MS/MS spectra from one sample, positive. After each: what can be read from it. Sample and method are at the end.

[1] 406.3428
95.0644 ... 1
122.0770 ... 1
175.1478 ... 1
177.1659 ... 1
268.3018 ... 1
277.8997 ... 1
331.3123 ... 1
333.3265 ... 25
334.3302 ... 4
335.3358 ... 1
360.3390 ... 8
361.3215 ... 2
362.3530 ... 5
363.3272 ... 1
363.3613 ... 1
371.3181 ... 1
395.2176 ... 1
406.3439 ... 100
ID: Likely formula C24H43N3O2 ([M+H]+, ion C24H44N3O2+). Likely class: Carboxylic acids and derivatives. (p = 0.94). Retention 417 s.
Fragment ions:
- 175.1478: C13H19+
- 333.3265: C22H41N2+
- 360.3390: C23H42N3+
- 361.3215: C23H41N2O+
- 362.3530: C23H44N3+
- 406.3439: precursor

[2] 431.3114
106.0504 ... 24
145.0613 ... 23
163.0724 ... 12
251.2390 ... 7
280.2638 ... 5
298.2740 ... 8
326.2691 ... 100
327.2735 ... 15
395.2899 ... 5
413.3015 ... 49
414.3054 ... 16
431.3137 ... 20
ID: Likely formula C22H42N2O6 ([M+H]+, ion C22H43N2O6+). Likely class: Carboxylic acids and derivatives. (p = 1.00). Retention 454 s.
Structure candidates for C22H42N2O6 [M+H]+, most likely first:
- N-3-hydroxy-13-methyl-hexadecanoyl glycyl-serine, CC(C)CCCCCCCCCCCC(O)CC(=O)NCC(=O)NC(CO)C(=O)O, p=0.46
- CCCCCCCCCCCCCCC(O)CC(=O)NCC(=O)NC(CO)C(=O)O (in silico), p=0.04
- something else, p=0.50
Fragment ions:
- 106.0504: C3H8NO3+
- 145.0613: C5H9N2O3+
- 163.0724: C5H11N2O4+
- 251.2390: C17H31O+
- 280.2638: C18H34NO+
- 298.2740: C18H36NO2+
- 326.2691: C19H36NO3+
- 395.2899: C22H39N2O4+
- 413.3015: C22H41N2O5+
- 431.3137: precursor

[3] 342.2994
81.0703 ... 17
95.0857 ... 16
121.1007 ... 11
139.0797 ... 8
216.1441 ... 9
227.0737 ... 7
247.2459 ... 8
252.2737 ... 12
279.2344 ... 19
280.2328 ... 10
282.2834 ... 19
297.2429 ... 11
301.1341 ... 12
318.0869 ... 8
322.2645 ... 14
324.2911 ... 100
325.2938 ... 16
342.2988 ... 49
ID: The ion is C20H40NO3+. (p = 0.95). Retention 485 s.
Fragment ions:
- 81.0703: C6H9+
- 95.0857: C7H11+
- 121.1007: C9H13+
- 297.2429: C18H33O3+
- 324.2911: C20H38NO2+
- 342.2988: precursor

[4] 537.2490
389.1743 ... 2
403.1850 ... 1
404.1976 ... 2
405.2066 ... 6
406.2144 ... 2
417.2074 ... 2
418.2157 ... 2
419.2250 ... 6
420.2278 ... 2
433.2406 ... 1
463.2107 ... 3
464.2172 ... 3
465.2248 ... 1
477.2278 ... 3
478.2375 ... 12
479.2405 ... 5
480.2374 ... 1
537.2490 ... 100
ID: Likely formula C32H32N4O4 ([M+H]+, ion C32H33N4O4+). Likely class: Tetrapyrroles and derivatives. (p = 0.92). Retention 516 s.
Structure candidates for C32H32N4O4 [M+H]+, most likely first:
- CCC1=C(C)C2=CC3=NC(=CC4=NC(=CC5=NC(=CC1=N2)C(C)=C5)C(C)=C4CCC(=O)O)C(CCC(=O)O)=C3C, p=0.14
- CCC1=C(C)C2=NC1=CC1=NC(=CC3=NC(=CC4=NC(=C2)C(C)=C4C(=O)O)C(CCC(=O)O)=C3C)C(C)=C1CC, p=0.04
- CC1=C(C)C2=NC1=CC1=NC(=CC3=NC(=CC4=NC(=C2)C(C)=C4C)C(C)=C3CCC(=O)O)C(CCC(=O)O)=C1C (in silico), p=0.03
- something else, p=0.79
Fragment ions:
- 404.1976: C24H26N3O3+
- 406.2144: C24H28N3O3+
- 477.2278: C30H29N4O2+
- 537.2490: precursor

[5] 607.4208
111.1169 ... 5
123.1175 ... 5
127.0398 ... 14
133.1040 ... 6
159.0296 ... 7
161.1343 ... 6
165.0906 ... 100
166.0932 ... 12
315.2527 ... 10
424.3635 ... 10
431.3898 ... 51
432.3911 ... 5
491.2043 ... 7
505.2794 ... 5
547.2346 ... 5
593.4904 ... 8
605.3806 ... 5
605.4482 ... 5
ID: The ion is C35H59O8+. Likely class: Prenol lipids. (p = 0.95). Retention 560 s.
Fragment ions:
- 111.1169: C8H15+
- 123.1175: C9H15+
- 127.0398: C6H7O3+
- 159.0296: C6H7O5+
- 165.0906: C10H13O2+
- 315.2527: C18H35O4+
- 431.3898: C29H51O2+

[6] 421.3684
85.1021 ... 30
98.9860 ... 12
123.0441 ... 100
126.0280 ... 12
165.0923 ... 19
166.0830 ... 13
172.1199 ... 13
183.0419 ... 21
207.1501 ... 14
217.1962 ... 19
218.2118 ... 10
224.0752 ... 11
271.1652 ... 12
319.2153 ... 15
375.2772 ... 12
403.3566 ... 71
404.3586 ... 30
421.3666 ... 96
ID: The ion is C27H49O3+. (p = 0.95). Retention 632 s.
Fragment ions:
- 85.1021: C6H13+
- 123.0441: C7H7O2+
- 165.0923: C10H13O2+
- 217.1962: C16H25+
- 403.3566: C27H47O2+
- 421.3666: precursor

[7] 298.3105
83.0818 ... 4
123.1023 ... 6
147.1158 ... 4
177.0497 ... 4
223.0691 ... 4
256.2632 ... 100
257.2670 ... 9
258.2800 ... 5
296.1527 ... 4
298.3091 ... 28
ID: Likely formula C19H39NO ([M+H]+, ion C19H40NO+). Likely class: Fatty Acyls. (p = 0.98). Retention 649 s.
Structure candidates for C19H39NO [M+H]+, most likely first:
- Palmitoylisopropylamide, CCCCCCCCCCCCCCCC(=O)NC(C)C, p=0.30
- Hexadecanoic acid propylamide, CCCCCCCCCCCCCCCC(=O)NCCC, p=0.03
- something else, p=0.67
Fragment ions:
- 256.2632: C16H34NO+
- 258.2800: C16H36NO+
- 298.3091: precursor

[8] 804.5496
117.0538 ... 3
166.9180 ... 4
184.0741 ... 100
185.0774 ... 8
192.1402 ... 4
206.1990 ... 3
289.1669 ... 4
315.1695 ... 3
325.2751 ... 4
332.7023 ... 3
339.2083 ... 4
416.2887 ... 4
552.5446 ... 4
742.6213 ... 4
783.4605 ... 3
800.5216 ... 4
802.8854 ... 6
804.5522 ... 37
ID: PC 38:7, C46H78NO8P, [M+H]+; phosphatidylcholine by its class-specific fragments. Retention 730 s.
Fragment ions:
- 184.0741: C5H15NO4P+
- 325.2751: C20H37O3+
- 339.2083: C19H32O3P+
- 804.5522: precursor

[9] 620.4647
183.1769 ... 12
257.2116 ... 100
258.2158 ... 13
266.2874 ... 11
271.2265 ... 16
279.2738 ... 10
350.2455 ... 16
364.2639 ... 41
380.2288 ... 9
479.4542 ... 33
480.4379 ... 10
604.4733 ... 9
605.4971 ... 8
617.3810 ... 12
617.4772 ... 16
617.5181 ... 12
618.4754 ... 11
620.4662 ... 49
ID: Likely formula C33H66NO7P ([M+H]+, ion C33H67NO7P+). Likely class: Glycerophospholipids. (p = 0.94). Retention 734 s.
Fragment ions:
- 257.2116: C15H29O3+
- 271.2265: C16H31O3+
- 350.2455: C17H37NO4P+
- 364.2639: C18H39NO4P+
- 620.4662: precursor

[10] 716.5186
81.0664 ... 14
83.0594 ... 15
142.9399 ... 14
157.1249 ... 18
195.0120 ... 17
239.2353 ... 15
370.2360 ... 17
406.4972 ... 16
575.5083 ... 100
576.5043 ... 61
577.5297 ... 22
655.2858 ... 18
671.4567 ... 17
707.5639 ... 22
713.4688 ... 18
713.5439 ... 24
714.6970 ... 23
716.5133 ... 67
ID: PE 34:2, C39H74NO8P, [M+H]+; phosphatidylethanolamine by its class-specific fragments. Retention 824 s.
Fragment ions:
- 370.2360: C16H37NO6P+

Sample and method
Source: Mus musculus
Instrument: maXis
Preparation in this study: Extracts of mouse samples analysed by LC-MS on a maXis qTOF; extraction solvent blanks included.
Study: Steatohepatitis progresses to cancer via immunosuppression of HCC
Keywords: HCC, NAFLD, NASH
